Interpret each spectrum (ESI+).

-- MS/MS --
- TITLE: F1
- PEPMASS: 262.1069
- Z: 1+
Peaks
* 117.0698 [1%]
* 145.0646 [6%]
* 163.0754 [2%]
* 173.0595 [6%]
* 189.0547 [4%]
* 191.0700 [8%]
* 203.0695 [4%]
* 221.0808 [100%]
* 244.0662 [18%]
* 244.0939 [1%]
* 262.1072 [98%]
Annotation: The ion is C14H16NO4+. Another ion of the same compound would help confirm this. tR 3.0 min.
Peaks: 145.0646 C10H9O+; 173.0595 C11H9O2+ (C3H7NO2 lost); 189.0547 C11H9O3+ (C3H7NO lost); 191.0700 C11H11O3+ (C3H5NO lost); 203.0695 C12H11O3+ (C2H5NO lost); 221.0808 C12H13O4+ (C2H3N lost); 262.1072 C14H16NO4+ (precursor)

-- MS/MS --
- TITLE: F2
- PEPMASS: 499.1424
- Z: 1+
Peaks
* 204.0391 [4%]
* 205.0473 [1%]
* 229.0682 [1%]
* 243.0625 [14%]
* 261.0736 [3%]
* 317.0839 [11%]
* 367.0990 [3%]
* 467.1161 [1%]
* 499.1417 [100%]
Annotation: C20H28NaO13+; most likely C20H28O13 as [M+Na]+. No structure assigned. tR 3.0 min.
Peaks: 204.0391 C9H9NaO4+•; 205.0473 C9H10NaO4+; 229.0682 C8H14NaO6+; 243.0625 C12H12NaO4+; 261.0736 C12H14NaO5+; 317.0839 C11H18NaO9+; 367.0990 C15H20NaO9+; 499.1417 C20H28NaO13+ (precursor)

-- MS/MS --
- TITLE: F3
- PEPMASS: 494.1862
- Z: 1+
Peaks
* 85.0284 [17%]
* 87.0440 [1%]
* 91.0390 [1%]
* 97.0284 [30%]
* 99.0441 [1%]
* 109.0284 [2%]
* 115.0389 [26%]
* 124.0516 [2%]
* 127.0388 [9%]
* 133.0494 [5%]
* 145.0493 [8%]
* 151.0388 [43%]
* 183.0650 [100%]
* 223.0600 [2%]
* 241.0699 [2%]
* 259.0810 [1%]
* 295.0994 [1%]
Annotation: C20H32NO13+; most likely C20H28O13 as [M+NH4]+. No structure assigned. Likely class: Tannins. tR 3.1 min.
Peaks: 85.0284 C4H5O2+; 97.0284 C5H5O2+; 115.0389 C5H7O3+; 127.0388 C6H7O3+; 133.0494 C5H9O4+; 145.0493 C6H9O4+; 151.0388 C8H7O3+; 183.0650 C9H11O4+
Structure candidates for C20H28O13 [M+NH4]+, most likely first: COC(=O)c1ccc(OC2OC(COC3OCC(O)C(O)C3O)C(O)C(O)C2O)c(OC)c1 (in silico) (0.21); Primulaverin, COC(=O)c1cc(OC)ccc1OC1OC(COC2OCC(O)C(O)C2O)C(O)C(O)C1O (0.08); Primeverin, COC(=O)c1ccc(OC)cc1OC1OC(COC2OCC(O)C(O)C2O)C(O)C(O)C1O (0.06); other (0.65)

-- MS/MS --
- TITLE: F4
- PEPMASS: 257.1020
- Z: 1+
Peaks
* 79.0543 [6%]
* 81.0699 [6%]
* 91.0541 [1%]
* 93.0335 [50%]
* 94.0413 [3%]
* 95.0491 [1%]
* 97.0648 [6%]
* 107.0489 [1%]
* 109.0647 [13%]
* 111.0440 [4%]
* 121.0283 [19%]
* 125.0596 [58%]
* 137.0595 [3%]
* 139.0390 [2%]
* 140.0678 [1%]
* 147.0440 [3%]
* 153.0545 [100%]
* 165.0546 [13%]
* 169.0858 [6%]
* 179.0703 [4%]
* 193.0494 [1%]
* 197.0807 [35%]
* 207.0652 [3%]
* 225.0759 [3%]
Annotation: The ion is C12H17O6+. tR 3.1 min.
Peaks: 79.0543 C6H7+; 81.0699 C6H9+; 93.0335 C6H5O+; 97.0648 C6H9O+; 109.0647 C7H9O+; 121.0283 C7H5O2+; 125.0596 C7H9O2+; 153.0545 C8H9O3+; 165.0546 C9H9O3+ (C3H8O3 lost); 169.0858 C9H13O3+ (C3H4O3 lost); 179.0703 C10H11O3+ (C2H6O3 lost); 197.0807 C10H13O4+ (C2H4O2 lost)

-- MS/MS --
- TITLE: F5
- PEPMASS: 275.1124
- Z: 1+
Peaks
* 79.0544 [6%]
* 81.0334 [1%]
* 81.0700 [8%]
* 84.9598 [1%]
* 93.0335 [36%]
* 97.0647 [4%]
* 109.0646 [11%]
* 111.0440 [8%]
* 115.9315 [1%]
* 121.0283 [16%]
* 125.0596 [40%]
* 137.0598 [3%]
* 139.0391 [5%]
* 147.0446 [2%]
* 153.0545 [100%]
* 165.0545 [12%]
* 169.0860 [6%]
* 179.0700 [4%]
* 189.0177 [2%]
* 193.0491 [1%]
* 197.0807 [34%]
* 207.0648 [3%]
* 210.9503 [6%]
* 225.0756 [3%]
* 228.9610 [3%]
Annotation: C12H19O7+; most likely C12H18O7 as [M+H]+. No structure assigned. tR 3.1 min.
Peaks: 79.0544 C6H7+; 81.0700 C6H9+; 93.0335 C6H5O+; 97.0647 C6H9O+; 109.0646 C7H9O+; 111.0440 C6H7O2+; 121.0283 C7H5O2+; 125.0596 C7H9O2+; 139.0391 C7H7O3+; 153.0545 C8H9O3+; 165.0545 C9H9O3+; 169.0860 C9H13O3+; 197.0807 C10H13O4+ (C2H6O3 lost)
Structure candidates for C12H18O7 [M+H]+, most likely first: COC(=O)C1=CC(O)C(O)C(OC(C)C(=O)OC)C1 (in silico) (0.14); other (0.86)

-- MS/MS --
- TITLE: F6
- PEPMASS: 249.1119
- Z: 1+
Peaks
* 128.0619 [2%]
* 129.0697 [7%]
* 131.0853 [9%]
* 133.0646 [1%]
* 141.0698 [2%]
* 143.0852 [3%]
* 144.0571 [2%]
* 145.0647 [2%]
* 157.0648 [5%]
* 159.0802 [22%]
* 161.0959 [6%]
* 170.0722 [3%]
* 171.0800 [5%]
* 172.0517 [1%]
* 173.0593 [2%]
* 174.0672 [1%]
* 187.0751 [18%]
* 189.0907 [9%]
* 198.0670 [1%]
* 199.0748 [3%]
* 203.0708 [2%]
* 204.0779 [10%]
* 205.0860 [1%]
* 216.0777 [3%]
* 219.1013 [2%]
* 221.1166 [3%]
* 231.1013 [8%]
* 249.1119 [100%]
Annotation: The ion is C14H17O4+. tR 3.2 min.
Peaks: 129.0697 C10H9+; 131.0853 C10H11+; 133.0646 C9H9O+; 141.0698 C11H9+; 143.0852 C11H11+; 145.0647 C10H9O+; 157.0648 C11H9O+ (C3H8O3 lost); 159.0802 C11H11O+ (C3H6O3 lost); 161.0959 C11H13O+ (C3H4O3 lost); 170.0722 C12H10O+•; 171.0800 C12H11O+ (C2H6O3 lost); 173.0593 C11H9O2+ (C3H8O2 lost); 187.0751 C12H11O2+ (C2H6O2 lost); 189.0907 C12H13O2+ (C2H4O2 lost); 199.0748 C13H11O2+ (CH6O2 lost); 203.0708 C12H11O3+ (C2H6O lost); 204.0779 C12H12O3+•; 205.0860 C12H13O3+ (C2H4O lost); 216.0777 C13H12O3+•; 219.1013 C13H15O3+ (CH2O lost); 221.1166 C13H17O3+ (CO lost); 231.1013 C14H15O3+ (H2O lost); 249.1119 C14H17O4+ (precursor)

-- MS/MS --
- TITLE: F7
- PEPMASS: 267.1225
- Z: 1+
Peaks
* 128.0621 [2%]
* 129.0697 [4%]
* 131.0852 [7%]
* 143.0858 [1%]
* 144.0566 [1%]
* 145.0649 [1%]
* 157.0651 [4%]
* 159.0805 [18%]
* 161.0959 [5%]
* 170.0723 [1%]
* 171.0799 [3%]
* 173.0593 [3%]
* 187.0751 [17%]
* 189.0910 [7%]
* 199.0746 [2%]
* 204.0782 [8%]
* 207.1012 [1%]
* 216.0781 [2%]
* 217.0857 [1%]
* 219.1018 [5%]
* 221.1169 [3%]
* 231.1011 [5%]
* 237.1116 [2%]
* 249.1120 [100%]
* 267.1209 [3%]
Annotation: C14H19O5+; most likely C14H18O5 as [M+H]+. No structure assigned. tR 3.2 min.
Peaks: 129.0697 C10H9+; 131.0852 C10H11+; 159.0805 C11H11O+; 161.0959 C11H13O+; 187.0751 C12H11O2+ (C2H8O3 lost); 189.0910 C12H13O2+ (C2H6O3 lost); 219.1018 C13H15O3+ (CH4O2 lost); 231.1011 C14H15O3+ (2 H2O lost); 249.1120 C14H17O4+ (H2O lost); 267.1209 C14H19O5+ (precursor)

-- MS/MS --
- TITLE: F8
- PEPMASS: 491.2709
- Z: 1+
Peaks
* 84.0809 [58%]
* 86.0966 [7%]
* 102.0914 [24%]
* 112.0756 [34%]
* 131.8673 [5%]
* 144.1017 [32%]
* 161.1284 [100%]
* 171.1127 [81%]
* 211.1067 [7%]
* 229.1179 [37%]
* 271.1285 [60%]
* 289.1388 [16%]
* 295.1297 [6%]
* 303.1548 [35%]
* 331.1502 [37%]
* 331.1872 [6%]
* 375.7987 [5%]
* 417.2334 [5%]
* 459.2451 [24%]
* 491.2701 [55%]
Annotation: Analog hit: arthrobactin | CC(=O)N(O)CCCCCNC(=O)CC(O)(CC(=O)NCCCCCN(O)C(C)=O)C(=O)O | [M+H]+ | delta +14.0157 | +CH2. 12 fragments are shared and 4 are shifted. Formula C21H38N4O9, [M+H]+. Most simply one more CH2 (methylated form or homolog), position undetermined. The formula is firmer than the structure. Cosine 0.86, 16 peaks. tR 3.3 min.
Peaks: 84.0809 C5H10N+; 86.0966 C5H12N+; 102.0914 C5H12NO+; 112.0756 C6H10NO+; 144.1017 C7H14NO2+; 161.1284 C7H17N2O2+; 171.1127 C8H15N2O2+; 211.1067 C10H15N2O3+; 229.1179 C10H17N2O4+; 271.1285 C12H19N2O5+; 289.1388 C12H21N2O6+; 303.1548 C13H23N2O6+; 331.1502 C14H23N2O7+; 417.2334 C18H33N4O7+ (C3H6O2 lost); 459.2451 C20H35N4O8+ (CH4O lost); 491.2701 C21H39N4O9+ (precursor)

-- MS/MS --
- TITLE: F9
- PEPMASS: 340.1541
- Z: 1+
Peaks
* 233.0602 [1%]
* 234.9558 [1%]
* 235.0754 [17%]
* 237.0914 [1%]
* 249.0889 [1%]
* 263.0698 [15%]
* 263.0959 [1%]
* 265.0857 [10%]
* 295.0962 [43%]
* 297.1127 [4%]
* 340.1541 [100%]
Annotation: C20H22NO4+; most likely C20H22NO4 as [M]+. No structure assigned. tR 3.3 min.
Peaks: 235.0754 C16H11O2+; 263.0698 C17H11O3+ (C3H11NO lost); 265.0857 C17H13O3+ (C3H9NO lost); 295.0962 C18H15O4+ (C2H7N lost); 297.1127 C18H17O4+ (C2H5N lost); 340.1541 C20H22NO4+ (precursor)
Structure candidates for C20H22NO4 [M]+, most likely first: N-methylcaryachine, COc1cc2c(cc1O)CC1c3cc4c(cc3CC2[N+]1(C)C)OCO4 (0.12); COc1cc2c(cc1O)C1Cc3cc4c(cc3C(C2)[N+]1(C)C)OCO4 (0.07); COc1ccc2c(c1O)C1Cc3cc4c(cc3C(C2)[N+]1(C)C)OCO4 (0.03); other (0.78)

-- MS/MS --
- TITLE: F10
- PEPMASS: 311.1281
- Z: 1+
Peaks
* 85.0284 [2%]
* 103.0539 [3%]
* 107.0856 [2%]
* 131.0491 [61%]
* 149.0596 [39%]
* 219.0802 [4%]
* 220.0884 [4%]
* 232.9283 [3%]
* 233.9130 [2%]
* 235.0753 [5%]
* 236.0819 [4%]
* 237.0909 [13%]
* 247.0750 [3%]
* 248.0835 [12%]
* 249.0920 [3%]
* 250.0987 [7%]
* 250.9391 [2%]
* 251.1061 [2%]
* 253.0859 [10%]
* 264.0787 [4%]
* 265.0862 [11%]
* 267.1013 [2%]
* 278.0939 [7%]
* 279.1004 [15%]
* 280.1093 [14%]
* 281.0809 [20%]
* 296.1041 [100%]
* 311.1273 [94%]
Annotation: C19H19O4+; most likely C19H18O4 as [M+H]+. No structure assigned. tR 3.4 min.
Peaks: 131.0491 C9H7O+; 149.0596 C9H9O2+; 235.0753 C16H11O2+ (C3H8O2 lost); 237.0909 C16H13O2+ (C3H6O2 lost); 248.0835 C17H12O2+•; 253.0859 C16H13O3+ (C3H6O lost); 265.0862 C17H13O3+ (C2H6O lost); 279.1004 C18H15O3+ (CH4O lost); 280.1093 C18H16O3+•; 281.0809 C17H13O4+ (C2H6 lost); 296.1041 C18H16O4+•; 311.1273 C19H19O4+ (precursor)

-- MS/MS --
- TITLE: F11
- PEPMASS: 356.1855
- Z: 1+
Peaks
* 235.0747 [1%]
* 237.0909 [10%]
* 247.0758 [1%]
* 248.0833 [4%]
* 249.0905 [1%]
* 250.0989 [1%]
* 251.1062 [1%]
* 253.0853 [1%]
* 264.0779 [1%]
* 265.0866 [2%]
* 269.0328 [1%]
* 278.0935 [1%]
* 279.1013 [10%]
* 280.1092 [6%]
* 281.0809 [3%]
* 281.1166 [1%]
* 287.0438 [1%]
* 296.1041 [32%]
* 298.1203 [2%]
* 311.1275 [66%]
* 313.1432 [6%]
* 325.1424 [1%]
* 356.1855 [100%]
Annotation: The ion is C21H26NO4+. tR 3.4 min.
Peaks: 237.0909 C16H13O2+; 279.1013 C18H15O3+ (C3H11NO lost); 296.1041 C18H16O4+•; 311.1275 C19H19O4+ (C2H7N lost); 313.1432 C19H21O4+ (C2H5N lost); 356.1855 C21H26NO4+ (precursor)

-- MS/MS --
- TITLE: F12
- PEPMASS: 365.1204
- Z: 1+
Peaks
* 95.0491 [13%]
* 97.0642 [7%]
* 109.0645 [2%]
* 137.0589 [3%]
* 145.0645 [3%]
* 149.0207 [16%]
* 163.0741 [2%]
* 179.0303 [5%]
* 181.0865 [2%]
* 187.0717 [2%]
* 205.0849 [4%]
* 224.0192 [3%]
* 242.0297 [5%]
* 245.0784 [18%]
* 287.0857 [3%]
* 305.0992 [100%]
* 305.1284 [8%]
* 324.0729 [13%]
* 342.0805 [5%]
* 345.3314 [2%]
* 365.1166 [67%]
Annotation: [(E)-3-acetyloxy-6,7-dihydroxy-7-(6-oxo-2,3-dihydropyran-2-yl)hept-4-en-2-yl] acetate, C16H22O8, [M+Na]+, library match (level 2). SMILES CC(=O)OC(C)C(C=CC(O)C(O)C1CC=CC(=O)O1)OC(C)=O. Class: Organic acids and derivatives / Carboxylic acids and derivatives. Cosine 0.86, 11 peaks. tR 3.4 min.
Peaks: 95.0491 C6H7O+; 97.0642 C6H9O+; 109.0645 C7H9O+; 145.0645 C10H9O+; 149.0207 C6H6NaO3+; 179.0303 C7H8NaO4+; 205.0849 C12H13O3+; 245.0784 C12H14NaO4+; 305.0992 C14H18NaO6+ (C2H4O2 lost); 365.1166 C16H22NaO8+ (precursor)

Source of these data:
Instrument: Q Exactive
Study design: A natural product standard mixture of about 300 compounds was analysed by LC-MS/MS with post-column infusion of sodium acetate, ammonium acetate or water as control. The design tests whether adduct ion abundances respond to the infused salt, validating ion identity molecular networking.
Treatment: post-column water (control)
Material: NIH natural product standard mixture
Project: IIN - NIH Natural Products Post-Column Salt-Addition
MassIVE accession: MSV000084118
